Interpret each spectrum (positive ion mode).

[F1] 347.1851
347.1854 100 <C20H27O5+ (precursor)>
329.1749 75 <C20H25O4+ loss of H2O>
80.9485 69
301.1800 44 <C19H25O3+ loss of CH2O2>
255.1375 42 <C17H19O2+ loss of C3H8O3>
329.1385 41
283.1694 40 <C19H23O2+ loss of CH2O2 + H2O>
269.1540 35 <C18H21O2+ loss of C2H6O3>
241.1590 34 <C17H21O+>
301.1436 32 <C18H21O4+ loss of C2H6O>
287.1639 32 <C18H23O3+ loss of C2H4O2>
311.1640 31 <C20H23O3+ loss of 2 H2O>
287.1281 31 <C17H19O4+ loss of C3H8O>
241.1231 31 <C16H17O2+>
199.1120 29 <C14H15O+>
283.1331 28 <C18H19O3+ loss of C2H8O2>
95.0861 27 <C7H11+>
227.1429 27 <C16H19O+>
213.1278 27 <C15H17O+>
119.0860 25 <C9H11+>
259.1330 25 <C16H19O3+ loss of C4H8O2>
135.0804 25
173.0961 24 <C12H13O+>
269.1183 24 <C17H17O3+ loss of C3H10O2>
159.0810 23 <C11H11O+>
329.2109 23
123.0807 23 <C8H11O+>
107.0861 22 <C8H11+>
171.1171 22 <C13H15+>
185.1328 22 <C14H17+>
97.0654 22 <C6H9O+>
161.0963 22 <C11H13O+>
175.1122 22 <C12H15O+>
133.1016 22
149.0961 21 <C10H13O+>
227.1080 21
-> Composition C20H27O5+; not identified further. Estimated probability 0.99. Retention time: 837 s.

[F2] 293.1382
293.1395 100 <C16H21O5+ (precursor)>
275.1285 68 <C16H19O4+ loss of H2O>
247.1333 67 <C15H19O3+ loss of CH2O2>
229.1224 52 <C15H17O2+ loss of CH2O2 + H2O>
187.1119 52 <C13H15O+>
233.1167 52 <C14H17O3+ loss of C2H4O2>
275.1644 51
215.1067 45 <C14H15O2+ loss of C2H6O3>
159.1170 39 <C12H15+>
201.1274 39 <C14H17O+ loss of C2H4O4>
173.0966 37 <C12H13O+>
247.1696 35
215.1426 35 <C15H19O+ loss of CH2O4>
145.1014 34 <C11H13+>
205.1225 33 <C13H17O2+ loss of C3H4O3>
257.1176 32 <C16H17O3+ loss of 2 H2O>
133.1014 30
107.0860 30 <C8H11+>
119.0858 29 <C9H11+>
229.1581 28
95.0861 28 <C7H11+>
257.1539 27
233.1528 27
173.1326 27 <C13H17+>
177.0912 25 <C11H13O2+>
131.0857 25 <C10H11+>
105.0703 24 <C8H9+>
191.1069 23 <C12H15O2+>
219.1375 22 <C14H19O2+ loss of C2H2O3>
157.1012 22 <C12H13+>
135.0807 22
121.0651 22 <C8H9O+>
201.0908 21 <C13H13O2+ loss of C3H8O3>
149.0963 21 <C10H13O+>
123.0809 21 <C8H11O+>
175.1117 20 <C12H15O+>
-> Composition C16H21O5+; not identified further. Estimated probability 1.00. Retention time: 838 s.

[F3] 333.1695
333.1695 100 <C19H25O5+ (precursor)>
315.1594 63 <C19H23O4+ loss of H2O>
315.1962 44
287.1645 43 <C18H23O3+ loss of CH2O2>
269.1541 36 <C18H21O2+ loss of CH2O2 + H2O>
227.1432 32 <C16H19O+>
255.1378 32 <C17H19O2+ loss of C2H6O3>
273.1491 31 <C17H21O3+ loss of C2H4O2>
213.1274 26 <C15H17O+>
287.2008 24
171.1169 24 <C13H15+>
297.1487 23 <C19H21O3+ loss of 2 H2O>
297.1854 23
135.0805 23
227.1074 22 <C15H15O2+>
107.0860 22 <C8H11+>
119.0856 22 <C9H11+>
241.1587 21 <C17H21O+ loss of C2H4O4>
173.0962 21 <C12H13O+>
123.0808 21 <C8H11O+>
95.0860 21 <C7H11+>
217.1224 21 <C14H17O2+>
241.1220 21 <C16H17O2+ loss of C3H8O3>
121.1013 21
159.1165 20 <C12H15+>
149.0963 20 <C10H13O+>
161.0957 20 <C11H13O+>
105.0704 20 <C8H9+>
183.1168 20 <C14H15+>
81.0706 20 <C6H9+>
315.1215 19
133.1013 19
145.1012 19 <C11H13+>
287.1287 19 <C17H19O4+ loss of C2H6O>
157.1011 19 <C12H13+>
269.1906 18
-> Composition C19H25O5+; not identified further. Estimated probability 1.00. Retention time: 838 s.

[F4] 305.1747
305.1753 100 <C18H25O4+ (precursor)>
287.1644 88 <C18H23O3+ loss of H2O>
287.1289 63
259.1696 58 <C17H23O2+ loss of CH2O2>
245.1168 52 <C15H17O3+ loss of C3H8O>
259.1335 50 <C16H19O3+ loss of C2H6O>
199.1118 42 <C14H15O+>
90.9772 39
241.1221 36 <C16H17O2+ loss of C2H8O2>
245.1538 36 <C16H21O2+ loss of C2H4O2>
227.1430 35 <C16H19O+ loss of C2H6O3>
241.1582 35 <C17H21O+ loss of CH2O2 + H2O>
145.1014 35 <C11H13+>
171.1167 35 <C13H15+>
213.1279 34 <C15H17O+ loss of C3H8O3>
269.1542 34 <C18H21O2+ loss of 2 H2O>
227.1065 33 <C15H15O2+ loss of C3H10O2>
157.1014 33 <C12H13+>
217.1225 31 <C14H17O2+ loss of C4H8O2>
203.1070 30 <C13H15O2+>
173.0960 29 <C12H13O+>
119.0859 28 <C9H11+>
185.0963 28 <C13H13O+>
187.1117 27 <C13H15O+>
231.1370 27
93.0704 26 <C7H9+>
143.0855 26 <C11H11+>
287.2002 26
121.1012 26
161.0961 26 <C11H13O+>
135.0808 25
95.0861 24 <C7H11+>
185.1319 24 <C14H17+>
159.1171 23 <C12H15+>
81.0706 23 <C6H9+>
105.0700 23 <C8H9+>
-> Composition C18H25O4+; not identified further. Estimated probability 1.00. Retention time: 838 s.

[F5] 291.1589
291.1585 100 <C17H23O4+ (precursor)>
273.1489 73 <C17H21O3+ loss of H2O>
245.1535 51 <C16H21O2+ loss of CH2O2>
231.1377 50 <C15H19O2+ loss of C2H4O2>
273.1137 35
227.1428 31 <C16H19O+ loss of CH2O2 + H2O>
231.1016 31
157.1011 30 <C12H13+>
217.1226 30 <C14H17O2+ loss of C3H6O2>
171.1169 30 <C13H15+>
199.1118 30 <C14H15O+ loss of C3H8O3>
245.1168 29
185.0962 29 <C13H13O+>
213.1275 26 <C15H17O+ loss of C2H6O3>
185.1320 26 <C14H17+>
273.1852 26
203.1069 24 <C13H15O2+ loss of C4H8O2>
189.0905 23 <C12H13O2+>
119.0857 22 <C9H11+>
175.1115 22 <C12H15O+>
161.0960 21 <C11H13O+>
135.0803 20
203.1433 20 <C14H19O+ loss of C3H4O3>
227.1076 20
255.1383 19 <C17H19O2+ loss of 2 H2O>
131.0857 19 <C10H11+>
145.1013 19 <C11H13+>
95.0859 19 <C7H11+>
159.1169 19 <C12H15+>
143.0854 19 <C11H11+>
213.0909 18
175.0749 18
189.1275 18 <C13H17O+>
121.0652 17 <C8H9O+>
173.0961 17 <C12H13O+>
259.1337 17
-> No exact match. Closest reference: artemisinin, CC1CCC2C(C)C(=O)OC3OC4(C)CCC1C32OO4 ([M+H-H2O]+ 265.1434), shifted by +26.0157 (+C2H2). Ion formula C17H23O4+. The scaffold is a hypothesis. Retention time: 839 s.

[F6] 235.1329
235.1304 100 <C14H19O3+ (precursor)>
175.1118 80 <C12H15O+ loss of C2H4O2>
189.1274 72 <C13H17O+ loss of CH2O2>
217.1220 71 <C14H17O2+ loss of H2O>
161.0961 58 <C11H13O+ loss of C3H6O2>
119.0857 53 <C9H11+>
133.1013 52
147.1169 47 <C11H15+ loss of C3H4O3>
105.0703 45 <C8H9+>
217.0860 44
175.0751 43 <C11H11O2+ loss of C3H8O>
161.1325 42 <C12H17+ loss of C2H2O3>
189.0907 42 <C12H13O2+ loss of C2H6O>
217.1579 40
175.1482 34
147.0807 33 <C10H11O+ loss of C4H8O2>
95.0860 32 <C7H11+>
171.1168 32 <C13H15+ loss of CH2O2 + H2O>
189.1638 29
145.1013 28 <C11H13+ loss of C3H6O3>
107.0859 27 <C8H11+>
157.1014 26 <C12H13+ loss of C2H6O3>
121.1013 23
143.0857 23 <C11H11+ loss of C3H8O3>
131.0857 22 <C10H11+>
93.0703 21 <C7H9+>
91.0548 20 <C7H7+>
81.0705 19 <C6H9+>
159.1168 19 <C12H15+ loss of C2H4O3>
193.1215 19
199.1120 18 <C14H15O+ loss of 2 H2O>
123.0805 18 <C8H11O+>
173.0963 18 <C12H13O+ loss of C2H6O2>
179.1062 18
161.0599 18 <C10H9O2+ loss of C4H10O>
109.0652 16 <C7H9O+>
-> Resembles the [M+H]+ spectrum of Damsin (C=C1C(=O)OC2C1CCC(C)C1CCC(=O)C12C, m/z 249.1485); the precursor differs by -CH2. Likely C14H18O3, observed as [M+H]+. The link is tentative. Retention time: 839 s.

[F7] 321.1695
321.1700 100 <C18H25O5+ (precursor)>
303.1595 58 <C18H23O4+ loss of H2O>
257.1541 58 <C17H21O2+ loss of CH2O2 + H2O>
275.1648 43 <C17H23O3+ loss of CH2O2>
285.1487 38 <C18H21O3+ loss of 2 H2O>
243.1382 37 <C16H19O2+ loss of C2H6O3>
261.1481 35 <C16H21O3+ loss of C2H4O2>
229.1223 34 <C15H17O2+ loss of C3H8O3>
215.1071 31 <C14H15O2+>
215.1425 31 <C15H19O+>
187.1120 29 <C13H15O+>
107.0860 29 <C8H11+>
201.1272 29 <C14H17O+>
119.0859 28 <C9H11+>
303.1957 26
145.1011 26 <C11H13+>
95.0861 26 <C7H11+>
157.1011 25 <C12H13+>
173.0962 25 <C12H13O+>
159.1168 23 <C12H15+>
229.1579 23 <C16H21O+ loss of C2H4O4>
133.1013 23
289.1497 23
161.0960 22 <C11H13O+>
135.0806 22
285.1852 21
197.1322 21 <C15H17+>
121.1014 21
105.0704 21 <C8H9+>
131.0858 21 <C10H11+>
175.1116 21 <C12H15O+>
303.1241 20
261.1123 20 <C15H17O4+ loss of C3H8O>
109.0652 20 <C7H9O+>
159.0804 19 <C11H11O+>
123.0808 19 <C8H11O+>
-> Ion C18H25O5+, likely [M+H]+ of C18H24O5; structure open. Estimated probability 0.88. Retention time: 839 s.

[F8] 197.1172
179.1066 100 <C11H15O2+ loss of H2O>
197.1174 76 <C11H17O3+ (precursor)>
133.1013 50
107.0859 46 <C8H11+ loss of C3H6O3>
135.1170 45 <C10H15+ loss of CH2O3>
137.0963 36 <C9H13O+ loss of C2H4O2>
161.0961 35 <C11H13O+ loss of 2 H2O>
151.1119 33 <C10H15O+ loss of CH2O2>
109.1015 26 <C8H13+ loss of C3H4O3>
137.0600 24 <C8H9O2+ loss of C3H8O>
95.0497 23 <C6H7O+>
109.0652 21 <C7H9O+ loss of C4H8O2>
95.0861 21 <C7H11+>
105.0703 20 <C8H9+ loss of C3H8O3>
81.0706 19 <C6H9+>
123.0806 19 <C8H11O+ loss of C3H6O2>
151.0757 19 <C9H11O2+ loss of C2H6O>
93.0704 18 <C7H9+>
119.0857 16 <C9H11+ loss of C2H6O3>
123.1173 14 <C9H15+ loss of C2H2O3>
91.0548 12 <C7H7+>
141.0548 11
179.0706 10
121.0649 9 <C8H9O+ loss of C3H8O2>
121.1015 8
79.0549 7 <C6H7+>
165.0905 7
123.0443 7 <C7H7O2+ loss of C4H10O>
139.0753 7
137.1325 7
83.0495 6 <C5H7O+>
155.0704 6
169.1008 6
155.0852 6
97.0654 6
125.0601 5
-> Tentative: Loliolide (C11H16O3, [M+H]+), CC1(C)CC(O)CC2(C)OC(=O)C=C12, or a close isomer. Compound class: Benzofurans. Retention time: 840 s.

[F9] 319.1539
319.1538 100 <C18H23O5+ (precursor)>
301.1435 61 <C18H21O4+ loss of H2O>
301.1797 53
273.1488 47 <C17H21O3+ loss of CH2O2>
259.1318 40
255.1379 36 <C17H19O2+ loss of CH2O2 + H2O>
213.1273 34 <C15H17O+>
199.1114 31 <C14H15O+>
227.1427 31 <C16H19O+ loss of C2H4O4>
273.1846 29
283.1689 28
145.1013 28 <C11H13+>
241.1221 27 <C16H17O2+ loss of C2H6O3>
171.1167 27 <C13H15+>
255.1737 27
157.1012 27 <C12H13+>
231.1373 26 <C15H19O2+ loss of C3H4O3>
217.1217 23 <C14H17O2+>
107.0859 22 <C8H11+>
283.1329 22 <C18H19O3+ loss of 2 H2O>
135.0805 21
259.1692 21
147.1167 21 <C11H15+>
93.0704 21 <C7H9+>
109.1015 20 <C8H13+>
119.0857 20 <C9H11+>
227.1066 20 <C15H15O2+ loss of C3H8O3>
105.0702 20 <C8H9+>
109.0653 20 <C7H9O+>
241.1590 20 <C17H21O+ loss of CH2O4>
245.1523 20
161.0961 20 <C11H13O+>
159.1170 19 <C12H15+>
175.1118 19 <C12H15O+>
81.0705 19 <C6H9+>
95.0858 18 <C7H11+>
-> Composition C18H23O5+; not identified further. Estimated probability 1.00. Retention time: 840 s.

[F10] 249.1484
249.1493 100 <C15H21O3+ (precursor)>
231.1375 62 <C15H19O2+ loss of H2O>
203.1430 56 <C14H19O+ loss of CH2O2>
189.1273 36 <C13H17O+ loss of C2H4O2>
189.0908 35 <C12H13O2+ loss of C3H8O>
203.1065 35 <C13H15O2+ loss of C2H6O>
161.0962 35 <C11H13O+ loss of C4H8O2>
175.1119 34 <C12H15O+ loss of C3H6O2>
231.1009 32
119.0857 30 <C9H11+>
133.1012 29
185.1324 26 <C14H17+ loss of CH2O2 + H2O>
157.1013 25 <C12H13+ loss of C3H8O3>
147.1168 24 <C11H15+>
105.0703 24 <C8H9+>
145.1011 24 <C11H13+>
161.1324 23 <C12H17+ loss of C3H4O3>
175.1483 23 <C13H19+ loss of C2H2O3>
175.0754 22 <C11H11O2+ loss of C4H10O>
147.0805 22 <C10H11O+>
171.1168 20 <C13H15+ loss of C2H6O3>
143.0856 20 <C11H11+>
159.1169 20 <C12H15+ loss of C3H6O3>
107.0860 18 <C8H11+>
213.1276 17 <C15H17O+ loss of 2 H2O>
135.0806 17
95.0860 16 <C7H11+>
93.0704 16 <C7H9+>
131.0855 15 <C10H11+>
173.0961 14 <C12H13O+ loss of C3H8O2>
121.1016 14
81.0705 13 <C6H9+>
185.0957 13 <C13H13O+ loss of C2H8O2>
123.0808 12 <C8H11O+>
91.0546 12 <C7H7+>
171.0803 12 <C12H11O+ loss of C3H10O2>
-> Composition C15H21O3+; not identified further. Class: Prenol lipids. Estimated probability 1.00. Retention time: 840 s.

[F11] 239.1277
221.1168 100 <C13H17O3+ loss of H2O>
193.1224 90 <C12H17O2+ loss of CH2O2>
133.1013 82
161.0961 81 <C11H13O+ loss of C2H6O3>
175.1119 80 <C12H15O+ loss of CH2O2 + H2O>
179.1066 78 <C11H15O2+ loss of C2H4O2>
239.1277 71 <C13H19O4+ (precursor)>
119.0857 58 <C9H11+>
147.1169 54 <C11H15+ loss of C2H4O4>
107.0860 49 <C8H11+>
221.1523 49
105.0703 47 <C8H9+>
203.1065 44 <C13H15O2+ loss of 2 H2O>
123.0808 40 <C8H11O+>
151.1117 39 <C10H15O+ loss of C3H4O3>
137.0597 35
95.0860 35 <C7H11+>
135.0805 35
137.0960 34 <C9H13O+>
165.0912 34 <C10H13O2+ loss of C3H6O2>
121.1017 34
81.0705 32 <C6H9+>
151.0755 32 <C9H11O2+ loss of C4H8O2>
93.0703 31 <C7H9+>
109.0651 30 <C7H9O+>
89.0603 29
109.1014 28 <C8H13+>
135.1169 27 <C10H15+>
193.0857 27
161.1322 25
175.1483 25
147.0805 23 <C10H11O+ loss of C3H8O3>
157.1013 23 <C12H13+ loss of CH6O4>
90.9772 22
179.0705 22
207.1014 22
-> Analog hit: a known compound | CC(C(=O)O)=C1CCC2(C)CCC(=O)C(C)C2C1=O | [M+H]+ | delta -26.0157 | -C2H2. That gives C13H18O4 ([M+H]+). Treat the relationship as a lead only. Retention time: 841 s.

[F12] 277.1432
277.1440 100 <C16H21O4+ (precursor)>
259.1333 63 <C16H19O3+ loss of H2O>
217.1221 53 <C14H17O2+ loss of C2H4O2>
231.1375 43 <C15H19O2+ loss of CH2O2>
193.0499 33 <C10H9O4+ loss of C6H12>
213.1273 32 <C15H17O+ loss of CH2O2 + H2O>
171.1170 31 <C13H15+>
199.1117 30 <C14H15O+ loss of C2H6O3>
175.1119 29 <C12H15O+>
203.1062 29 <C13H15O2+ loss of C3H6O2>
157.1012 29 <C12H13+>
259.1691 27
259.0976 25
161.0962 24 <C11H13O+>
189.1275 24 <C13H17O+ loss of C3H4O3>
231.1016 23 <C14H15O3+ loss of C2H6O>
159.1170 22 <C12H15+>
235.1695 22
119.0856 22 <C9H11+>
185.1325 21 <C14H17+ loss of C2H4O4>
241.1223 20 <C16H17O2+ loss of 2 H2O>
189.0907 18 <C12H13O2+ loss of C4H8O2>
217.0861 18 <C13H13O3+ loss of C3H8O>
145.1012 17 <C11H13+>
107.0859 17 <C8H11+>
95.0859 16 <C7H11+>
245.1163 16
133.1014 16
185.0965 16 <C13H13O+ loss of C3H8O3>
135.0805 16
131.0858 15 <C10H11+>
105.0703 15 <C8H9+>
143.0853 14 <C11H11+>
173.0961 14 <C12H13O+>
147.0804 14 <C10H11O+>
175.0752 14 <C11H11O2+>
-> Composition C16H21O4+; not identified further. Estimated probability 1.00. Retention time: 842 s.

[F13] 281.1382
217.1223 100 <C14H17O2+ loss of CH2O2 + H2O>
263.1284 94 <C15H19O4+ loss of H2O>
281.1393 82 <C15H21O5+ (precursor)>
175.1120 77 <C12H15O+>
203.1066 70 <C13H15O2+ loss of C2H6O3>
235.1324 69 <C14H19O3+ loss of CH2O2>
245.1172 67 <C15H17O3+ loss of 2 H2O>
189.1275 62 <C13H17O+ loss of C2H4O4>
82.9455 59
161.0961 56 <C11H13O+>
221.1164 53 <C13H17O3+ loss of C2H4O2>
133.1014 52
263.1645 49
119.0858 44 <C9H11+>
157.1014 44 <C12H13+>
147.1172 43 <C11H15+>
245.1534 42
107.0860 40 <C8H11+>
171.1171 39 <C13H15+>
189.0909 39 <C12H13O2+ loss of C3H8O3>
135.0805 39
105.0703 38 <C8H9+>
95.0860 33 <C7H11+>
199.1120 33 <C14H15O+ loss of CH6O4>
145.1013 32 <C11H13+>
161.1326 32 <C12H17+>
193.1221 31 <C12H17O2+ loss of C3H4O3>
93.0706 31 <C7H9+>
121.1014 30
131.0858 30 <C10H11+>
123.0808 30 <C8H11O+>
175.0755 30 <C11H11O2+>
217.1570 29
203.1435 29 <C14H19O+ loss of CH2O4>
109.0652 28 <C7H9O+>
147.0806 28 <C10H11O+>
-> Ion C15H21O5+, likely [M+H]+ of C15H20O5; structure open. Estimated probability 0.92. Retention time: 843 s.

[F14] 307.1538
307.1542 100 <C17H23O5+ (precursor)>
289.1440 67 <C17H21O4+ loss of H2O>
243.1378 51 <C16H19O2+ loss of CH2O2 + H2O>
261.1489 50 <C16H21O3+ loss of CH2O2>
247.1321 46 <C15H19O3+ loss of C2H4O2>
229.1222 46 <C15H17O2+ loss of C2H6O3>
201.1277 42 <C14H17O+>
289.1798 40
187.1116 35 <C13H15O+>
220.0682 32
145.1014 32 <C11H13+>
173.0965 31 <C12H13O+>
159.1169 30 <C12H15+>
271.1334 30 <C17H19O3+ loss of 2 H2O>
119.0859 29 <C9H11+>
215.1068 28 <C14H15O2+ loss of C3H8O3>
238.0786 27
215.1428 26 <C15H19O+ loss of C2H4O4>
173.1330 26 <C13H17+>
157.1012 26 <C12H13+>
243.1743 25
271.1692 24
261.1856 24
201.0911 24 <C13H13O2+>
135.0805 24
159.0808 23 <C11H11O+>
161.0961 23 <C11H13O+>
229.1579 22 <C16H21O+ loss of CH2O4>
131.0854 21 <C10H11+>
219.1369 21
81.0704 21 <C6H9+>
107.0858 21 <C8H11+>
191.1062 20 <C12H15O2+>
95.0861 20 <C7H11+>
171.1169 20 <C13H15+>
149.0966 20 <C10H13O+>
-> Ion C17H23O5+, likely [M+H]+ of C17H22O5; structure open. Estimated probability 0.77. Retention time: 843 s.

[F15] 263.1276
263.1285 100 <C15H19O4+ (precursor)>
245.1177 66 <C15H17O3+ loss of H2O>
217.1224 65 <C14H17O2+ loss of CH2O2>
203.1067 52 <C13H15O2+ loss of C2H4O2>
175.1120 39 <C12H15O+ loss of C3H4O3>
245.1539 38
199.1119 36 <C14H15O+ loss of CH2O2 + H2O>
157.1014 31 <C12H13+>
189.1274 31 <C13H17O+ loss of C2H2O3>
171.1168 28 <C13H15+ loss of C2H4O4>
119.0859 27 <C9H11+>
161.0962 26 <C11H13O+>
203.1434 25
189.0907 24 <C12H13O2+ loss of C3H6O2>
133.1013 23
185.0961 23 <C13H13O+ loss of C2H6O3>
105.0704 22 <C8H9+>
143.0857 21 <C11H11+>
217.1573 21
227.1066 21 <C15H15O2+ loss of 2 H2O>
147.0805 20 <C10H11O+>
175.0753 19 <C11H11O2+ loss of C4H8O2>
145.1013 17 <C11H13+>
95.0859 17 <C7H11+>
147.1168 17 <C11H15+>
131.0859 16 <C10H11+>
159.1168 16 <C12H15+>
199.1483 16
121.1014 16
107.0860 16 <C8H11+>
203.0690 15
93.0704 15 <C7H9+>
185.1325 14 <C14H17+ loss of CH2O4>
161.1327 14 <C12H17+>
121.0651 14 <C8H9O+>
173.1329 13 <C13H17+ loss of C2H2O4>
-> Composition C15H19O4+; not identified further. Estimated probability 1.00. Retention time: 843 s.

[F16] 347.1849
347.1855 100 <C20H27O5+ (precursor)>
329.1746 78 <C20H25O4+ loss of H2O>
80.9485 77
301.1801 46 <C19H25O3+ loss of CH2O2>
283.1694 38 <C19H23O2+ loss of CH2O2 + H2O>
329.1383 37
269.1541 36 <C18H21O2+ loss of C2H6O3>
311.1645 36 <C20H23O3+ loss of 2 H2O>
301.1436 33 <C18H21O4+ loss of C2H6O>
287.1283 29 <C17H19O4+ loss of C3H8O>
241.1584 29 <C17H21O+>
283.1330 29 <C18H19O3+ loss of C2H8O2>
119.0859 29 <C9H11+>
287.1647 28 <C18H23O3+ loss of C2H4O2>
241.1221 26 <C16H17O2+>
255.1384 26 <C17H19O2+ loss of C3H8O3>
123.0805 25 <C8H11O+>
227.1424 25 <C16H19O+>
149.0961 25 <C10H13O+>
329.2117 24
107.0858 24 <C8H11+>
213.1279 24 <C15H17O+>
227.1072 24 <C15H15O2+>
157.1009 23 <C12H13+>
159.1169 22 <C12H15+>
135.0806 21
171.1166 21 <C13H15+>
145.1019 21 <C11H13+>
199.1124 21 <C14H15O+>
173.0961 21 <C12H13O+>
121.1014 20
269.1216 20
109.0651 20 <C7H9O+>
95.0862 20 <C7H11+>
273.1489 20 <C17H21O3+ loss of C3H6O2>
259.1327 20 <C16H19O3+ loss of C4H8O2>
-> Composition C20H27O5+; not identified further. Estimated probability 0.99. Retention time: 844 s.
Chance of each structure for C20H28O6 [M+H-H2O]+: Amarolide, CC1CC(O)C(=O)C2(C)C1CC1OC(=O)CC3C(C)C(=O)C(O)C2C13C, p=0.15; none of these, p=0.85

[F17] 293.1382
293.1394 100 <C16H21O5+ (precursor)>
275.1285 78 <C16H19O4+ loss of H2O>
247.1328 67 <C15H19O3+ loss of CH2O2>
229.1227 57 <C15H17O2+ loss of CH2O2 + H2O>
187.1117 57 <C13H15O+>
275.1647 55
233.1171 52 <C14H17O3+ loss of C2H4O2>
145.1012 40 <C11H13+>
159.1169 40 <C12H15+>
215.1070 40 <C14H15O2+ loss of C2H6O3>
173.0963 39 <C12H13O+>
201.1272 39 <C14H17O+ loss of C2H4O4>
229.1583 38
247.1689 35
173.1325 34 <C13H17+>
119.0859 34 <C9H11+>
257.1540 33
205.1227 31 <C13H17O2+ loss of C3H4O3>
233.1532 30
95.0861 29 <C7H11+>
215.1427 29 <C15H19O+ loss of CH2O4>
107.0859 28 <C8H11+>
133.1012 28
135.0806 27
109.0651 27 <C7H9O+>
149.0961 26 <C10H13O+>
159.0805 26 <C11H11O+>
219.1378 26 <C14H19O2+ loss of C2H2O3>
177.0910 26 <C11H13O2+>
191.1066 25 <C12H15O2+>
161.0962 25 <C11H13O+>
131.0856 25 <C10H11+>
257.1176 25 <C16H17O3+ loss of 2 H2O>
105.0704 24 <C8H9+>
123.0807 23 <C8H11O+>
121.1013 23
-> Composition C16H21O5+; not identified further. Estimated probability 1.00. Retention time: 844 s.

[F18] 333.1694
333.1692 100 <C19H25O5+ (precursor)>
315.1590 53 <C19H23O4+ loss of H2O>
287.1644 40 <C18H23O3+ loss of CH2O2>
269.1535 38 <C18H21O2+ loss of CH2O2 + H2O>
315.1953 31
273.1488 29 <C17H21O3+ loss of C2H4O2>
297.1485 29 <C19H21O3+ loss of 2 H2O>
255.1376 27 <C17H19O2+ loss of C2H6O3>
227.1435 24 <C16H19O+>
95.0861 23 <C7H11+>
119.0855 22 <C9H11+>
241.1585 22 <C17H21O+ loss of C2H4O4>
213.1280 22 <C15H17O+>
157.1012 22 <C12H13+>
287.2007 22
161.0959 21 <C11H13O+>
227.1073 21 <C15H15O2+>
241.1226 21 <C16H17O2+ loss of C3H8O3>
133.1014 21
105.0704 20 <C8H9+>
315.1216 20
145.1011 19 <C11H13+>
107.0859 19 <C8H11+>
287.1289 19 <C17H19O4+ loss of C2H6O>
199.1117 18 <C14H15O+>
171.1165 18 <C13H15+>
149.0960 18 <C10H13O+>
159.1167 18 <C12H15+>
135.0806 18
269.1899 17
185.1321 16 <C14H17+>
217.1223 16 <C14H17O2+>
131.0858 16 <C10H11+>
121.1014 15
185.0962 15 <C13H13O+>
259.1316 15
-> Composition C19H25O5+; not identified further. Estimated probability 1.00. Retention time: 844 s.

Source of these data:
Source given for the study: environmental samples
Acquired on: Q Exactive
Preparation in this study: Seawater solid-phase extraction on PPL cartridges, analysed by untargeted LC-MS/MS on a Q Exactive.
This injection: extract: PPL solid-phase extraction; material: coastal sea water DOM
Title: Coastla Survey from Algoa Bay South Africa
